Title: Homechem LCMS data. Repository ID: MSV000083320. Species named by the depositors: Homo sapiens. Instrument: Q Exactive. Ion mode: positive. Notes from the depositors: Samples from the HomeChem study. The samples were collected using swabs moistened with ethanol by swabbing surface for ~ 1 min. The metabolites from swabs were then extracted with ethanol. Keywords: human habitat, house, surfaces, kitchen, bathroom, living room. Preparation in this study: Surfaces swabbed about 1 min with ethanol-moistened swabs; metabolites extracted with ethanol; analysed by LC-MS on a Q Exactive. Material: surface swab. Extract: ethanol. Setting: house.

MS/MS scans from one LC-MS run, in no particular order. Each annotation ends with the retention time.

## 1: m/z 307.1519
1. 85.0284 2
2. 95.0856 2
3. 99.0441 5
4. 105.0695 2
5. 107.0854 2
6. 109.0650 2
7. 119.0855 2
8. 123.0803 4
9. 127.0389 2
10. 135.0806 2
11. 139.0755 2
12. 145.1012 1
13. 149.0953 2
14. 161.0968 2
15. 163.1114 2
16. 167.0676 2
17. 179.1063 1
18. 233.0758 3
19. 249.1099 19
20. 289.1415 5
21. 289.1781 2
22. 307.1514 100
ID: Likely formula C15H24O5 ([M+Na]+, ion C15H24NaO5+). RT = 3.0 min.
Fragment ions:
m/z 85.0284 C4H5O2+
m/z 95.0856 C7H11+
m/z 99.0441 C5H7O2+
m/z 105.0695 C8H9+
m/z 107.0854 C8H11+
m/z 109.0650 C7H9O+ (loss of C8H15NaO4)
m/z 119.0855 C9H11+ (loss of C6H13NaO5)
m/z 123.0803 C8H11O+ (loss of C7H13NaO4)
m/z 127.0389 C6H7O3+ (loss of C9H17NaO2)
m/z 135.0806 C9H11O+ (loss of C6H13NaO4)
m/z 139.0755 C8H11O2+ (loss of C7H13NaO3)
m/z 145.1012 C11H13+ (loss of C4H11NaO5)
m/z 149.0953 C10H13O+ (loss of C5H11NaO4)
m/z 161.0968 C11H13O+ (loss of C4H11NaO4)
m/z 163.1114 C11H15O+ (loss of C4H9NaO4)
m/z 167.0676 C7H12NaO3+ (loss of C8H12O2)
m/z 179.1063 C11H15O2+ (loss of C4H9NaO3)
m/z 249.1099 C12H18NaO4+ (loss of C3H6O)
m/z 289.1415 C15H22NaO4+ (loss of H2O)
m/z 307.1514 C15H24NaO5+ precursor

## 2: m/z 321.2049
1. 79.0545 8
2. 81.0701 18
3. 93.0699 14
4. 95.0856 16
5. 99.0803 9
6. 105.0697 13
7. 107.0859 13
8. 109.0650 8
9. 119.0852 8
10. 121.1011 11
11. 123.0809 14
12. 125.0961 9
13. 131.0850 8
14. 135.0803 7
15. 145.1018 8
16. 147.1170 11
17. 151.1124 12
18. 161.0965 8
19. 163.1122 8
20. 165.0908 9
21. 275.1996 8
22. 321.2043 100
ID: Composition C19H29O4+; not identified further. RT = 5.3 min.
Fragment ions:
m/z 79.0545 C6H7+
m/z 81.0701 C6H9+
m/z 93.0699 C7H9+
m/z 95.0856 C7H11+
m/z 99.0803 C6H11O+
m/z 105.0697 C8H9+
m/z 107.0859 C8H11+
m/z 109.0650 C7H9O+
m/z 119.0852 C9H11+
m/z 121.1011 C9H13+
m/z 123.0809 C8H11O+ (loss of C11H18O3)
m/z 125.0961 C8H13O+ (loss of C11H16O3)
m/z 131.0850 C10H11+ (loss of C9H18O4)
m/z 135.0803 C9H11O+ (loss of C10H18O3)
m/z 145.1018 C11H13+ (loss of C8H16O4)
m/z 147.1170 C11H15+ (loss of C8H14O4)
m/z 151.1124 C10H15O+ (loss of C9H14O3)
m/z 161.0965 C11H13O+ (loss of C8H16O3)
m/z 163.1122 C11H15O+ (loss of C8H14O3)
m/z 165.0908 C10H13O2+ (loss of C9H16O2)
m/z 275.1996 C18H27O2+ (loss of CH2O2)
m/z 321.2043 C19H29O4+ precursor

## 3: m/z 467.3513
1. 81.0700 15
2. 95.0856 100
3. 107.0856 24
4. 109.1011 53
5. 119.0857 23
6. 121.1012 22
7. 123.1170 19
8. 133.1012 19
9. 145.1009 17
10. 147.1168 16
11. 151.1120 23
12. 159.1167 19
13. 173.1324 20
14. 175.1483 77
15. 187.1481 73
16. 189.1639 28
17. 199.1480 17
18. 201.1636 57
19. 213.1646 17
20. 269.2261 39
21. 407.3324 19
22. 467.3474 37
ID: Level 3: related to the [M+H-H2O]+ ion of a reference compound, CC(=CCCC(C)C1CCC2(C)C3=CCC4C(C)(C)C(=O)CCC4(C)C3CCC12C)C(=O)O, with +CH2O (+30.0106 Da). Ion formula C31H47O3+. Treat the relationship as a lead only. RT = 7.8 min.
Fragment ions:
m/z 81.0700 C6H9+
m/z 95.0856 C7H11+
m/z 107.0856 C8H11+
m/z 109.1011 C8H13+
m/z 119.0857 C9H11+
m/z 121.1012 C9H13+
m/z 123.1170 C9H15+
m/z 133.1012 C10H13+
m/z 145.1009 C11H13+
m/z 147.1168 C11H15+
m/z 151.1120 C10H15O+
m/z 159.1167 C12H15+
m/z 173.1324 C13H17+
m/z 175.1483 C13H19+
m/z 187.1481 C14H19+
m/z 189.1639 C14H21+
m/z 201.1636 C15H21+
m/z 467.3474 C31H47O3+ precursor

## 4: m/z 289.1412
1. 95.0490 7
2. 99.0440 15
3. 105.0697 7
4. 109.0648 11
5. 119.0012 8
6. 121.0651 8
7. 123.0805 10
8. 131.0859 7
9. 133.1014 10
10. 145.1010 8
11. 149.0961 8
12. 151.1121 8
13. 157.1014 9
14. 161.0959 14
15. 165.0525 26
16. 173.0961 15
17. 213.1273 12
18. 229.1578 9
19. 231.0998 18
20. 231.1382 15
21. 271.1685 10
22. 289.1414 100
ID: Composition C15H22NaO4+; not identified further. Another ion of the same compound would help confirm this. RT = 3.5 min.
Fragment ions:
m/z 95.0490 C6H7O+ (loss of C9H15NaO3)
m/z 99.0440 C5H7O2+ (loss of C10H15NaO2)
m/z 105.0697 C8H9+ (loss of C7H13NaO4)
m/z 109.0648 C7H9O+ (loss of C8H13NaO3)
m/z 121.0651 C8H9O+ (loss of C7H13NaO3)
m/z 123.0805 C8H11O+ (loss of C7H11NaO3)
m/z 131.0859 C10H11+ (loss of C5H11NaO4)
m/z 133.1014 C10H13+ (loss of C5H9NaO4)
m/z 145.1010 C11H13+ (loss of C4H9NaO4)
m/z 149.0961 C10H13O+ (loss of C5H9NaO3)
m/z 151.1121 C10H15O+ (loss of C5H7NaO3)
m/z 157.1014 C12H13+ (loss of C3H9NaO4)
m/z 161.0959 C11H13O+ (loss of C4H9NaO3)
m/z 165.0525 C7H10NaO3+ (loss of C8H12O)
m/z 173.0961 C12H13O+ (loss of C3H9NaO3)
m/z 213.1273 C15H17O+ (loss of H5NaO3)
m/z 231.0998 C12H16NaO3+ (loss of C3H6O)
m/z 231.1382 C15H19O2+ (loss of H3NaO2)
m/z 289.1414 C15H22NaO4+ precursor

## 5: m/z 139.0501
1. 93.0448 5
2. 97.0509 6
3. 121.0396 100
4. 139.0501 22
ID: Composition C6H7N2O2+; not identified further. Likely class: Azoles. RT = 0.4 min.
Fragment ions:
m/z 93.0448 C5H5N2+ (loss of CH2O2)
m/z 121.0396 C6H5N2O+ (loss of H2O)
m/z 139.0501 C6H7N2O2+ precursor
